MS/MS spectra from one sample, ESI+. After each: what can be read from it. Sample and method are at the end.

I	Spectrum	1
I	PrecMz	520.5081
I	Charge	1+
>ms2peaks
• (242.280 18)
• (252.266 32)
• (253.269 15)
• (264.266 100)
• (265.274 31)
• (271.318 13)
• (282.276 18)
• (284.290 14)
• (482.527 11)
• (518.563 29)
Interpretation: Fragment formulas: 264.266 C18H34N+, 252.266 C17H34N+. Fragments are those of a ceramide. Mass fits Cer 18:1;O2/16:0, C34H67NO3, as [M+H-H2O]+. Double-bond positions are not determined. Retention time: 11.1 min.

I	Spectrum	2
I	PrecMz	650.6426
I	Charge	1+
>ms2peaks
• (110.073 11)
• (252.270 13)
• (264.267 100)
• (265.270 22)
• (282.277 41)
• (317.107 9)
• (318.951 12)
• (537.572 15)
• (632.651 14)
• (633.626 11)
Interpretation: Assigned ions: 282.277 C18H36NO+, 264.267 C18H34N+. Lipid: Cer 18:1;O2/24:0 (C42H83NO3, [M+H]+). Double-bond positions are not determined. Retention time: 11.4 min.

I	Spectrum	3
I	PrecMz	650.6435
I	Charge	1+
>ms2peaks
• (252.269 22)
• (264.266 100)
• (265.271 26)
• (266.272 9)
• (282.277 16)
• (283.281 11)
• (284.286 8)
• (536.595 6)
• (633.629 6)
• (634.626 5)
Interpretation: Assigned ions: 282.277 C18H36NO+, 264.266 C18H34N+, 252.269 C17H34N+. Fragments are those of a ceramide. Mass fits Cer 18:1;O2/24:0, C42H83NO3, as [M+H]+. Double-bond positions are not determined. Retention time: 11.9 min.

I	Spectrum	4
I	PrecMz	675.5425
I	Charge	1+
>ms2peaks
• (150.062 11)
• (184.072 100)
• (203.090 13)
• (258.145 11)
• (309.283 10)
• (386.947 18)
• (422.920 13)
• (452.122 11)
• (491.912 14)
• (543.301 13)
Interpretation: Level 3: SM 32:1;O2 | C37H75N2O6P | [M+H]+. Retention time: 13.6 min.

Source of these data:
Sample origin: Homo sapiens
MS platform: maXis
Clinical group: cystic fibrosis
Material: cystic fibrosis sputum
Treatment: uncultured sputum
Title: WinCF pH Experiment Dec 2015
